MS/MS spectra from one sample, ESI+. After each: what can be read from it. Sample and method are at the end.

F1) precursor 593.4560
177.0545 (999, C10H9O3+), 195.0652 (316, C10H11O4+), 145.0282 (169, C9H5O2+), 95.0856 (102, C7H11+), 109.1009 (92, C8H13+), 81.0700 (81, C6H9+), 149.1325 (64, C11H17+), 71.0857 (34), 121.1010 (30), 178.0579 (30)
-> The ion is C39H61O4+. Class: Steroids and steroid derivatives. Retention 378 s.

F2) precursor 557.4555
137.0960 (999, C9H13O+), 109.1012 (727, C8H13+), 557.4554 (675, precursor), 95.0855 (673, C7H11+), 191.1429 (556, C13H19O+), 283.2053 (336, C20H27O+), 135.0804 (318, C9H11O+), 119.0855 (290, C9H11+), 81.0699 (289, C6H9+), 67.0545 (285, C5H7+)
-> The ion is C36H61O4+. Retention 423 s.

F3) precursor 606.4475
184.0732 (999, C5H15NO4P+), 104.1069 (727, C5H14NO+), 86.0964 (143, C5H12N+), 606.4487 (104, precursor), 57.0703 (79, C4H9+), 124.9996 (65, C2H6O4P+), 81.0700 (65, C6H9+), 95.0854 (60, C7H11+), 119.0854 (58, C9H11+), 69.0701 (34)
-> lysophosphatidylcholine; LPC 24:1; C32H64NO7P; [M+H]+. The chain is known only by its carbons and double bonds. Retention 402 s.

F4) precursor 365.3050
57.0703 (999, C4H9+), 121.1011 (975, C9H13+), 109.1011 (900, C8H13+), 81.0700 (884, C6H9+), 95.0854 (848, C7H11+), 333.2781 (835), 187.1480 (710, C14H19+ (loss of C9H22O3)), 93.0698 (619, C7H9+), 113.0960 (619), 85.1012 (613, C6H13+)
-> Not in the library, but it fragments like FA 18:2;O offset by +68.0626 = +C5H8. So [M+H]+ of C23H40O3. The scaffold is a hypothesis. Retention 347 s.

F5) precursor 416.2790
89.0597 (999), 73.0286 (833, C3H5O2+), 416.2801 (612, precursor), 133.0860 (590), 110.0600 (214, C6H8NO+), 81.0700 (174, C6H9+), 91.0541 (153, C7H7+), 177.1118 (151), 371.2269 (145), 109.1010 (122, C8H13+)
-> The ion is C25H38NO4+. Retention 357 s.

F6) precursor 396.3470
396.3481 (999, precursor), 184.1334 (658, C10H18NO2+), 70.0653 (494, C4H8N+), 238.2529 (459, C16H32N+ (loss of C8H14O3)), 140.1434 (335, C9H18N+), 152.1070 (320, C9H14NO+), 95.0855 (294, C7H11+), 254.2114 (290, C15H28NO2+ (loss of C9H18O)), 282.2429 (270, C17H32NO2+ (loss of C7H14O)), 168.1747 (253, C11H22N+)
-> Ion C24H46NO3+, likely [M+H]+ of C24H45NO3; structure open. Retention 398 s.

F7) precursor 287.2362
287.2363 (999, precursor), 105.0698 (530, C8H9+ (loss of C12H22O)), 269.2261 (412, C20H29+ (loss of H2O)), 131.0855 (337, C10H11+ (loss of C10H20O)), 171.1167 (191, C13H15+ (loss of C7H16O)), 117.0698 (187, C9H9+ (loss of C11H22O)), 157.1011 (174, C12H13+ (loss of C8H18O)), 71.0859 (144, C5H11+), 145.1012 (132, C11H13+ (loss of C9H18O)), 161.0960 (123, C11H13O+ (loss of C9H18))
-> The ion is C20H31O+. Retention 354 s.

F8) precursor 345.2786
345.2787 (999, precursor), 81.0699 (435, C6H9+), 95.0854 (396, C7H11+), 133.1010 (361, C10H13+), 121.1010 (336, C9H13+), 161.1323 (316, C12H17+ (loss of C11H20O2)), 119.0854 (311, C9H11+), 147.1166 (278, C11H15+ (loss of C12H22O2)), 109.1010 (276, C8H13+), 175.1479 (266, C13H19+ (loss of C10H18O2))
-> The ion is C23H37O2+. Retention 355 s.

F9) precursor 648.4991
117.0699 (999, C9H9+), 145.1009 (635, C11H13+), 81.0700 (573, C6H9+), 131.0854 (566, C10H11+), 91.0540 (468, C7H7+), 93.0700 (441, C7H9+), 119.0857 (408, C9H11+), 129.0696 (399, C10H9+), 95.0854 (387, C7H11+), 67.0547 (380, C5H7+)
-> Formula C42H62O4 ([M+NH4]+), rings plus double bonds: 12. No structure assigned. Retention 403 s.

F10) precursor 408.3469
408.3470 (999, precursor), 168.1746 (807, C11H22N+), 184.1331 (601, C10H18NO2+), 266.2111 (490, C16H28NO2+ (loss of C9H18O)), 95.0855 (321, C7H11+), 70.0654 (314, C4H8N+), 81.0699 (243, C6H9+), 250.2526 (240, C17H32N+ (loss of C8H14O3)), 152.1069 (219, C9H14NO+), 109.1011 (192, C8H13+)
-> Ion C25H46NO3+, likely [M+H]+ of C25H45NO3; structure open. Retention 390 s.

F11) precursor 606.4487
184.0732 (999, C5H15NO4P+), 104.1069 (756, C5H14NO+), 86.0964 (181, C5H12N+), 606.4494 (102, precursor), 124.9997 (61, C2H6O4P+), 60.0811 (48, C3H10N+), 588.4380 (37), 185.0767 (29), 105.1101 (18), 258.1098 (11)
-> [M+H]+ of LPC 24:1, C32H64NO7P (rule-based lipid annotation). Retention 355 s.

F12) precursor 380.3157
380.3160 (999, precursor), 266.2111 (563, C16H28NO2+ (loss of C7H14O)), 81.0701 (508, C6H9+), 140.1433 (504, C9H18N+), 70.0654 (479, C4H8N+), 168.1747 (433, C11H22N+), 349.2738 (376, C22H37O3+ (loss of CH5N)), 362.3058 (349, C23H40NO2+ (loss of H2O)), 95.0855 (309, C7H11+), 340.3574 (294)
-> The ion is C23H42NO3+. Retention 375 s.

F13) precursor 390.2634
390.2633 (999, precursor), 149.0234 (473, C8H5O3+), 81.0701 (437, C6H9+), 110.0601 (324, C6H8NO+), 180.1382 (247, C11H18NO+), 162.1274 (240, C11H16N+), 79.0544 (238, C6H7+), 93.0698 (226, C7H9+), 89.0596 (219), 105.0697 (219, C8H9+)
-> Ion formula probably C23H36NO4+. Retention 354 s.

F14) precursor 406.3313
406.3328 (999, precursor), 168.1748 (328, C11H22N+), 81.0701 (255, C6H9+), 95.0853 (240, C7H11+), 184.1329 (222, C10H18NO2+), 67.0545 (150, C5H7+), 70.0654 (127, C4H8N+), 224.1640 (111, C13H22NO2+ (loss of C12H22O)), 388.3230 (108), 94.0650 (102, C6H8N+)
-> The ion is C25H44NO3+. Retention 378 s.

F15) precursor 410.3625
72.0810 (999, C4H10N+), 118.0861 (855, C5H12NO2+), 112.9997 (300), 75.0442 (142, C3H7O2+), 57.0703 (103, C4H9+), 71.0858 (87, C5H11+), 55.0547 (83, C4H7+), 81.0699 (76, C6H9+), 95.0855 (73, C7H11+), 83.0855 (62, C6H11+)
-> Ion C25H48NO3+, likely [M+H]+ of C25H47NO3; structure open. Class: Carboxylic acids and derivatives. Retention 354 s.

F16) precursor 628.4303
104.1069 (999, C5H14NO+), 569.3575 (277, C29H55NaO7P+ (loss of C3H9N)), 146.9816 (168, C2H5NaO4P+), 86.0964 (161, C5H12N+), 628.4317 (78, precursor), 570.3619 (46), 423.3835 (32), 90.9766 (19), 105.1102 (19), 83.0855 (15)
-> [M+Na]+ of LPC 24:1, C32H64NO7P. Retention 493 s.

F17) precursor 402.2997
402.3003 (999, precursor), 84.0808 (308, C5H10N+), 91.0542 (224, C7H7+), 93.0699 (210, C7H9+), 94.0651 (204, C6H8N+), 79.0543 (198, C6H7+), 107.0854 (195, C8H11+), 81.0699 (185, C6H9+), 184.1333 (177, C10H18NO2+), 105.0698 (166, C8H9+)
-> The ion is C25H40NO3+. Retention 357 s.

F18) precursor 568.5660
550.5550 (999, C36H72NO2+ (loss of H2O)), 284.2940 (902, C18H38NO+), 266.2836 (370, C18H36N+), 60.0448 (308), 95.0855 (200, C7H11+), 551.5616 (185), 81.0701 (138), 69.0701 (134), 57.0703 (132), 67.0545 (132)
-> C36H73NO3, [M+H]+: Cer 36:0;O2 or an isomer (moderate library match). Belongs to ceramide. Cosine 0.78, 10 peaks. Retention 383 s.

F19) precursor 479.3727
135.0804 (999, C9H11O+), 129.0545 (789, C6H9O3+), 71.0858 (741, C5H11+), 127.0751 (610, C7H11O2+), 57.0704 (575, C4H9+), 85.1012 (508, C6H13+), 95.0491 (404, C6H7O+), 107.0852 (271, C8H11+), 97.1013 (260, C7H13+), 95.0855 (259, C7H11+)
-> Ion formula probably C29H51O5+. Another ion of the same compound would help confirm this. Retention 371 s.

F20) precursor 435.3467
153.0547 (999, C8H9O3+), 57.0703 (493, C4H9+), 71.0858 (423, C5H11+), 125.0596 (356, C7H9O2+), 69.0701 (337, C5H9+), 83.0856 (321, C6H11+), 85.1017 (265, C6H13+), 97.1015 (264, C7H13+), 179.1076 (216), 95.0859 (216, C7H11+)
-> The ion is C27H47O4+. Retention 371 s.

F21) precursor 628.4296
104.1069 (999, C5H14NO+), 569.3578 (276, C29H55NaO7P+ (loss of C3H9N)), 146.9816 (170, C2H5NaO4P+), 86.0965 (158, C5H12N+), 628.4291 (98, precursor), 570.3625 (48), 81.0699 (34), 95.0854 (27), 69.0701 (26), 57.0705 (24)
-> [M+Na]+ of LPC 24:1, C32H64NO7P. Retention 359 s.

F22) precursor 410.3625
268.2267 (999, C16H30NO2+ (loss of C9H18O)), 410.3627 (990, precursor), 168.1747 (851, C11H22N+), 70.0654 (798, C4H8N+), 296.2580 (646, C18H34NO2+ (loss of C7H14O)), 140.1433 (531, C9H18N+), 81.0699 (439, C6H9+), 95.0855 (410, C7H11+), 240.1956 (409, C14H26NO2+ (loss of C11H22O)), 196.2059 (376, C13H26N+)
-> Ion C25H48NO3+, likely [M+H]+ of C25H47NO3; structure open. Retention 409 s.

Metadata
Source given for the study: environmental samples
Mass spectrometer: Q Exactive
Preparation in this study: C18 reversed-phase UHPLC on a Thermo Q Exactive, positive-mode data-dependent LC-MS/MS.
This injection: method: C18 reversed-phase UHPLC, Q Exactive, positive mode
Data set: EMP 500 Metabolomics
